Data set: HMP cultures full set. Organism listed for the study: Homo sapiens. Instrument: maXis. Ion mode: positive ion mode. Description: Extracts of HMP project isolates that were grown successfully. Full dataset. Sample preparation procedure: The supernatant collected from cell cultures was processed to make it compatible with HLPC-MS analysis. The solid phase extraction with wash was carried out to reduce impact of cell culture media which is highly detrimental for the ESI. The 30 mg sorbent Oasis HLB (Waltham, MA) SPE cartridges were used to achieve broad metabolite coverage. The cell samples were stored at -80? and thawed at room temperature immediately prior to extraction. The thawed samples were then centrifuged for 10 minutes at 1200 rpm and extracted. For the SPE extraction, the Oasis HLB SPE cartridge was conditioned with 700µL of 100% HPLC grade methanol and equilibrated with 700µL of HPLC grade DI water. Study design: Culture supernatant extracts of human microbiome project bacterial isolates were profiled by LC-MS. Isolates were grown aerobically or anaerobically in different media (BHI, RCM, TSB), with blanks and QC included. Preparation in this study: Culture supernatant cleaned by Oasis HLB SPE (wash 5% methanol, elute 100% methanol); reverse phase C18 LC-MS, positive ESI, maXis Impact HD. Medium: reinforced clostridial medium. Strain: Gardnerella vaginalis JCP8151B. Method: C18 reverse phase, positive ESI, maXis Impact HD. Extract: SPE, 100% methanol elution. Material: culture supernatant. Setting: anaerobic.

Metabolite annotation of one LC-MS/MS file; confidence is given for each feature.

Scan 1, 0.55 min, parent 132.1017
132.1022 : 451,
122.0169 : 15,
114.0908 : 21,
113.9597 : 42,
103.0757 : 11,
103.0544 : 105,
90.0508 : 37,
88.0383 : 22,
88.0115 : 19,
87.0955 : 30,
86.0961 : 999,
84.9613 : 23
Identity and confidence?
The ion is C6H14NO2+. May be an in-source fragment. Confidence 1.00.
Fragment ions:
  m/z 86.0961 C5H12N+ (CH2O2 lost)
  m/z 132.1022 precursor

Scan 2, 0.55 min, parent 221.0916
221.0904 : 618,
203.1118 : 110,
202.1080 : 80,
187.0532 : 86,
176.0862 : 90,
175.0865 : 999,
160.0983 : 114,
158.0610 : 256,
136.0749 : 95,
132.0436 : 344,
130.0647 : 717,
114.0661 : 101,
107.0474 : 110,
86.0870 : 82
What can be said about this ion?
Ion C11H13N2O3+, likely [M+H]+ of C11H12N2O3; structure open. Confidence 0.91.
Fragment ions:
  m/z 130.0647 C9H8N+ (C2H5NO3 lost)
  m/z 132.0436 C8H6NO+ (C3H7NO2 lost)
  m/z 136.0749 C8H10NO+ (C3H3NO2 lost)
  m/z 160.0983 C10H12N2+•
  m/z 175.0865 C10H11N2O+ (CH2O2 lost)
  m/z 221.0904 precursor
Candidates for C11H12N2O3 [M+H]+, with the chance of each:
  Oxindolylalanine, NC(CC1C(=O)Nc2ccccc21)C(=O)O: 52%
  2-(3-amino-2-oxo-3,4-dihydro-1H-quinolin-4-yl)acetic acid, NC1C(=O)Nc2ccccc2C1CC(=O)O: 4%
  other: 44%

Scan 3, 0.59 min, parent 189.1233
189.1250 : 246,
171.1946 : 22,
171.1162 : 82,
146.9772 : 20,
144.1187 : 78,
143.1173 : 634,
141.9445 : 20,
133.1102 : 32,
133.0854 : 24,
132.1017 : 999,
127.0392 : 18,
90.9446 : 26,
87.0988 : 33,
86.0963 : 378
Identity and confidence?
Ion C8H17N2O3+, likely [M+H]+ of C8H16N2O3; structure open. Confidence 0.97.
Fragment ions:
  m/z 86.0963 C5H12N+ (C3H5NO3 lost)
  m/z 132.1017 C6H14NO2+ (C2H3NO lost)
  m/z 143.1173 C7H15N2O+ (CH2O2 lost)
  m/z 189.1250 precursor
Candidates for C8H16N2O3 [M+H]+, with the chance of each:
  Gly-Ile, CCC(C)C(NC(=O)CN)C(=O)O: 17%
  other: 83%

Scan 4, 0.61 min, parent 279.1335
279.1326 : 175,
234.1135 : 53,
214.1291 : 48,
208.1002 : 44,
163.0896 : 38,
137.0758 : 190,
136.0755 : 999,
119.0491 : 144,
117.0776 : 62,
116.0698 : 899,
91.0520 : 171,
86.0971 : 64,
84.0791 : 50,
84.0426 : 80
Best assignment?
Tentative: tyrosyl-proline (C14H18N2O4, [M+H]+), C(c1ccc(O)cc1)C(N)C(=O)N1CCCC1C(=O)O, or a close isomer.
Fragment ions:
  m/z 86.0971 C5H12N+ (C9H7NO4 lost)
  m/z 116.0698 C5H10NO2+ (C9H9NO2 lost)
  m/z 119.0491 C8H7O+ (C6H12N2O3 lost)
  m/z 136.0755 C8H10NO+ (C6H9NO3 lost)
  m/z 234.1135 C13H16NO3+ (CH3NO lost)
  m/z 279.1326 precursor

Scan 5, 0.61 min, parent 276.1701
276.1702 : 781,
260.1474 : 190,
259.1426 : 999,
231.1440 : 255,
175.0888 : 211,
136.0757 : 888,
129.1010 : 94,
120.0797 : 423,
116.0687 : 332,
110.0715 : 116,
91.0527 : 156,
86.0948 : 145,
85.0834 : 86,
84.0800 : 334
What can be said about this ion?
The ion is C15H22N3O2+. Class: Carboxylic acids and derivatives. Confidence 0.99.
Fragment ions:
  m/z 84.0800 C5H10N+ (C10H12N2O2 lost)
  m/z 110.0715 C5H8N3+ (C10H14O2 lost)
  m/z 129.1010 C6H13N2O+ (C9H9NO lost)
  m/z 136.0757 C8H10NO+ (C7H12N2O lost)
  m/z 259.1426 C15H19N2O2+ (NH3 lost)
  m/z 276.1702 precursor
Candidates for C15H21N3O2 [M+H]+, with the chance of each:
  3-(4-aminobutyl)-6-benzylpiperazine-2,5-dione, NCCCCC1NC(=O)C(Cc2ccccc2)NC1=O: 22%
  CC(C)C1(C)N=C(C(N)Cc2ccc(O)cc2)NC1=O: 6%
  other: 72%

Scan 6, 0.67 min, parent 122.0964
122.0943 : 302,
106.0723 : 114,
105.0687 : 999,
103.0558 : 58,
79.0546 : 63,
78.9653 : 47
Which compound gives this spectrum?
The ion is C8H12N+. Confidence 1.00.
Fragment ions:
  m/z 79.0546 C6H7+ (C2H5N lost)
  m/z 105.0687 C8H9+ (NH3 lost)

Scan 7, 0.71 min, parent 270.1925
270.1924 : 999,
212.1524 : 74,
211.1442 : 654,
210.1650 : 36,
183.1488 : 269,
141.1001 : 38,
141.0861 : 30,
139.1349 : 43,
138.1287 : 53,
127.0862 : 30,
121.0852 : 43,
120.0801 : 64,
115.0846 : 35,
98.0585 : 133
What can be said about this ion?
Ion C12H24N5O2+, likely [M+H]+ of C12H23N5O2; structure open. Confidence 0.92.
Fragment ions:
  m/z 127.0862 C6H11N2O+ (C6H13N3O lost)
  m/z 183.1488 C10H19N2O+ (C2H5N3O lost)
  m/z 211.1442 C11H19N2O2+ (CH5N3 lost)
  m/z 270.1924 precursor
Candidates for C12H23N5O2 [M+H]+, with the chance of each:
  cyclo(L-Leu-Arg), CC(C)CC1NC(=O)C(CCCNC(=N)N)NC1=O: 49%
  CCC(C)C1NC(=O)C(CCCNC(=N)N)NC1=O (in silico): 8%
  other: 43%

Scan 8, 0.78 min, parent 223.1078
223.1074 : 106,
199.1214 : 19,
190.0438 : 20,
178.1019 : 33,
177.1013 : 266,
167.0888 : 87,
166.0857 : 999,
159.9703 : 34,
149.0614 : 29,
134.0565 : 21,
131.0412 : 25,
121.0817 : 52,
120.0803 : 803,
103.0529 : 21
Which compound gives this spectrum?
Glycyl-L-phenylalanine, C11H14N2O3, [M+H]+, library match (level 2). SMILES NCC(=O)NC(Cc1ccccc1)C(=O)O.
Fragment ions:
  m/z 103.0529 C8H7+ (C3H8N2O3 lost)
  m/z 166.0857 C9H12NO2+ (piece *NC(Cc1ccccc1)C(=O)O)
  m/z 177.1013 C10H13N2O+ (CH2O2 lost)
  m/z 223.1074 precursor

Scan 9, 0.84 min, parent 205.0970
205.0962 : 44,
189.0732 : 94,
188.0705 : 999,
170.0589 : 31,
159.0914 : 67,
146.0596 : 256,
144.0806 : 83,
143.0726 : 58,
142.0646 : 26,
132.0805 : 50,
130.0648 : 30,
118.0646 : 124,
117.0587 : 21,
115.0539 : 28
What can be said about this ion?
Neutral formula C11H12N2O2 ([M+H]+); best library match Tryptophan, SMILES NC(Cc1c[nH]c2ccccc12)C(=O)O. The spectrum does not separate it from O=C(O)CNCc1c[nH]c2ccccc12.
Fragment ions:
  m/z 115.0539 C9H7+ (C2H6N2O2 lost)
  m/z 118.0646 C8H8N+ (C3H5NO2 lost)
  m/z 130.0648 C9H8N+ (C2H5NO2 lost)
  m/z 132.0805 C9H10N+ (C2H3NO2 lost)
  m/z 142.0646 C10H8N+ (CH5NO2 lost)
  m/z 144.0806 C10H10N+ (CH3NO2 lost)
  m/z 146.0596 C9H8NO+ (C2H5NO lost)
  m/z 159.0914 C10H11N2+ (CH2O2 lost)
  m/z 170.0589 C11H8NO+ (H2O + NH3 lost)
  m/z 188.0705 C11H10NO2+ (NH3 lost)
  m/z 205.0962 precursor

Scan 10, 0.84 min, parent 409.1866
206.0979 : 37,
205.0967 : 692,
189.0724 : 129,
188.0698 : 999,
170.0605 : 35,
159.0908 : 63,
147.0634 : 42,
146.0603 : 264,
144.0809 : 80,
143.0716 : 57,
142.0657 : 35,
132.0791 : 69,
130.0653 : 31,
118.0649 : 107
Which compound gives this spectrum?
The ion is C22H25N4O4+. Class: Indoles and derivatives. Confidence 0.99.
Fragment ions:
  m/z 118.0649 C8H8N+
  m/z 132.0791 C9H10N+
  m/z 144.0809 C10H10N+
  m/z 146.0603 C9H8NO+
  m/z 159.0908 C10H11N2+
  m/z 188.0698 C11H10NO2+
  m/z 205.0967 C11H13N2O2+

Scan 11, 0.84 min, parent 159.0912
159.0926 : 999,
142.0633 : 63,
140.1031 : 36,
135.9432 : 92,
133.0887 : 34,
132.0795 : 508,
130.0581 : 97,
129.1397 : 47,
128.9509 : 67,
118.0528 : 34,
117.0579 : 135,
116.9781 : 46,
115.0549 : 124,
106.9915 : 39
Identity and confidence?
Ion C10H11N2+, likely [M+H]+ of C10H10N2; structure open. Confidence 0.98.
Fragment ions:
  m/z 115.0549 C9H7+ (CH4N2 lost)
  m/z 117.0579 C8H7N+•
  m/z 132.0795 C9H10N+ (HCN lost)
  m/z 159.0926 precursor
Candidates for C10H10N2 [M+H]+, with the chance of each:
  1,5-Naphthalenediamine, Nc1cccc2c(N)cccc12: 25%
  5,6-dimethylisoindol-1-imine, Cc1cc2c(cc1C)C(=N)N=C2: 8%
  other: 67%

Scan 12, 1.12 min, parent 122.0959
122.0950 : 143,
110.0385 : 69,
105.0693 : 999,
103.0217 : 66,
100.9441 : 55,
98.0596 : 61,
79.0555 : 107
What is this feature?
The ion is C8H12N+. Confidence 0.99.
Fragment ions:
  m/z 105.0693 C8H9+ (NH3 lost)
  m/z 122.0950 precursor

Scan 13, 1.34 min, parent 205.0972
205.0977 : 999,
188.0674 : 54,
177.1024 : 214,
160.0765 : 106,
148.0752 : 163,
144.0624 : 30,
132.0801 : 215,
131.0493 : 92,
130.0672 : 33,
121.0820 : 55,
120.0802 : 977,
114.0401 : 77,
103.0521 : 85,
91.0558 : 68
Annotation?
Ion C11H13N2O2+, likely [M+H]+ of C11H12N2O2; structure open. Confidence 0.97.
Fragment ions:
  m/z 131.0493 C9H7O+ (C2H6N2O lost)
  m/z 132.0801 C9H10N+ (C2H3NO2 lost)
  m/z 148.0752 C9H10NO+ (C2H3NO lost)
  m/z 160.0765 C10H10NO+ (CH3NO lost)
  m/z 177.1024 C10H13N2O+ (CO lost)
  m/z 205.0977 precursor
Candidates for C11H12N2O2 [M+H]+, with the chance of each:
  O=C1CNC(=O)C(Cc2ccccc2)N1: 34%
  other: 66%

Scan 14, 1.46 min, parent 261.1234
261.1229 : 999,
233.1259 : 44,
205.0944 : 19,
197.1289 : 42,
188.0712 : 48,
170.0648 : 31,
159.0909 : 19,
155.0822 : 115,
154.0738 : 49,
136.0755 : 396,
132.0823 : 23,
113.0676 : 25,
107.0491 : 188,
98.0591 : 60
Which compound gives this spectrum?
The ion is C14H17N2O3+. May be an in-source fragment. Confidence 1.00.
Fragment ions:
  m/z 98.0591 C5H8NO+ (C9H9NO2 lost)
  m/z 107.0491 C7H7O+ (C7H10N2O2 lost)
  m/z 136.0755 C8H10NO+ (C6H7NO2 lost)
  m/z 154.0738 C7H10N2O2+•
  m/z 155.0822 C7H11N2O2+ (C7H6O lost)
  m/z 159.0909 C10H11N2+ (C4H6O3 lost)
  m/z 188.0712 C11H10NO2+ (C3H7NO lost)
  m/z 233.1259 C13H17N2O2+ (CO lost)
  m/z 261.1229 precursor

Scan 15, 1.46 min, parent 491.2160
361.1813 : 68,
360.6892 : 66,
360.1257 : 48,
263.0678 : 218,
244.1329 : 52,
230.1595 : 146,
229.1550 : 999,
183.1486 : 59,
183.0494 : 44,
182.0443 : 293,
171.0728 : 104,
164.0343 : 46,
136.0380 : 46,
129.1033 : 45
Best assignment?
Ion C20H35N4O8S+, likely [M+H]+ of C20H34N4O8S; structure open. Confidence 0.92.
Fragment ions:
  m/z 136.0380 C7H6NO2+
  m/z 164.0343 C8H6NO3+
  m/z 182.0443 C8H8NO4+
  m/z 183.1486 C10H19N2O+
  m/z 229.1550 C11H21N2O3+
  m/z 244.1329 C15H18NO2+
  m/z 360.1257 C19H22NO4S+ (CH13N3O4 lost)
Candidates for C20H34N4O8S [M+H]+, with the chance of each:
  CC(C)CC(NC(=O)C1CCCN1C(=O)C(CC(=O)O)NC(=O)C(N)CCS(C)=O)C(=O)O (in silico): 6%
  CCC(C)C(NC(=O)C1CCCN1C(=O)C(CCS(C)=O)NC(=O)C(N)CC(=O)O)C(=O)O (in silico): 5%
  other: 89%

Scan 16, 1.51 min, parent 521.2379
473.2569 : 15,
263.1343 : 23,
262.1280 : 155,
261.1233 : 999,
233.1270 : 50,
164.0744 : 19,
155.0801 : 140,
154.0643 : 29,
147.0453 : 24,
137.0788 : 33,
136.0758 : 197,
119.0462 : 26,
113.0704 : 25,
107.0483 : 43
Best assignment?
The ion is C28H33N4O6+. Confidence 1.00.
Fragment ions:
  m/z 107.0483 C7H7O+
  m/z 136.0758 C8H10NO+
  m/z 155.0801 C7H11N2O2+
  m/z 233.1270 C13H17N2O2+
  m/z 261.1233 C14H17N2O3+

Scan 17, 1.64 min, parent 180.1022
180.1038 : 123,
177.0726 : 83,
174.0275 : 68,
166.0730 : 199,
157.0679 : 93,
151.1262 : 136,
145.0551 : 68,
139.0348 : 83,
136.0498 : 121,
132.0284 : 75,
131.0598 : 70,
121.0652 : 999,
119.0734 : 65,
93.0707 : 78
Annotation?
The ion is C10H14NO2+. Confidence 0.96.
Fragment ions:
  m/z 93.0707 C7H9+ (C3H5NO2 lost)
  m/z 121.0652 C8H9O+ (C2H5NO lost)

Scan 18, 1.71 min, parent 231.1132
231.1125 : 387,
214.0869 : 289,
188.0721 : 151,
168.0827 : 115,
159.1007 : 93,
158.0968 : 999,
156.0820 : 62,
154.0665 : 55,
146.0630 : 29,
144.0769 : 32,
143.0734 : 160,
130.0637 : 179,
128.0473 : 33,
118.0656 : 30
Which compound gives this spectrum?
Level 2: Tetrahydroharman-3-carboxylic acid | C13H14N2O2 | [M+H]+ | CC1NC(C(=O)O)Cc2c1[nH]c1ccccc21 A positional isomer or stereoisomer could give the same spectrum.
Fragment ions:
  m/z 118.0656 C8H8N+ (C5H7NO2 lost)
  m/z 130.0637 C9H8N+ indolylmethyl (quinolinium)
  m/z 143.0734 C10H9N+•
  m/z 158.0968 C11H12N+ (C2H3NO2 lost)
  m/z 214.0869 C13H12NO2+ (NH3 lost)
  m/z 231.1125 precursor

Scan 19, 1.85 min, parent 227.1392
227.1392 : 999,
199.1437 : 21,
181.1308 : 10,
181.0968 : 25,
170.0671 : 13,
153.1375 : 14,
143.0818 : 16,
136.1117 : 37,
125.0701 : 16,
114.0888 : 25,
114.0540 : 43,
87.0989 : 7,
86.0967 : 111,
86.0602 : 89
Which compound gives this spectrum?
C11H18N2O3, seen as [M+H]+. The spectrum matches cyclo(L-Leu-L-4-Hyp), CC(C)CC1NC(=O)C2CC(O)CN2C1=O (MSI level 2). Stereochemistry is not determined.
Fragment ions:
  m/z 86.0602 C4H8NO+ (C7H11NO2 lost)
  m/z 86.0967 C5H12N+ (C6H7NO3 lost)
  m/z 114.0540 C5H8NO2+ (C6H11NO lost)
  m/z 136.1117 C9H14N+ (C2H5NO3 lost)
  m/z 143.0818 C6H11N2O2+ (C5H8O lost)
  m/z 153.1375 C9H17N2+ (C2H2O3 lost)
  m/z 199.1437 C10H19N2O2+ (CO lost)
  m/z 227.1392 precursor

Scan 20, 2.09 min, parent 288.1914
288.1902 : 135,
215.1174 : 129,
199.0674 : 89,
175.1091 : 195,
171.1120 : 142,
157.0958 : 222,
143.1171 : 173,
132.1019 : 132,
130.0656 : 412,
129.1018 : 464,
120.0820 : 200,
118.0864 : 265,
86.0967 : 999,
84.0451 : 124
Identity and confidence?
Ion C13H26N3O4+, likely [M+H]+ of C13H25N3O4; structure open. Confidence 0.95.
Fragment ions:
  m/z 84.0451 C4H6NO+
  m/z 86.0967 C5H12N+
  m/z 118.0864 C5H12NO2+ (C8H14N2O2 lost)
  m/z 129.1018 C6H13N2O+ (C7H13NO3 lost)
  m/z 130.0656 C9H8N+ (C4H18N2O4 lost)
  m/z 132.1019 C6H14NO2+ (C7H12N2O2 lost)
  m/z 143.1171 C7H15N2O+ (C6H11NO3 lost)
  m/z 157.0958 C7H13N2O2+ (C6H13NO2 lost)
  m/z 171.1120 C8H15N2O2+ (C5H11NO2 lost)
  m/z 175.1091 C10H13N3+•
  m/z 288.1902 precursor
Candidates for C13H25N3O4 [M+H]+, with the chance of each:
  Ile-Gly-Val, CCC(C)C(N)C(=O)NCC(=O)NC(C(=O)O)C(C)C: 14%
  Leu-Gly-Val, CC(C)CC(N)C(=O)NCC(=O)NC(C(=O)O)C(C)C: 13%
  other: 73%
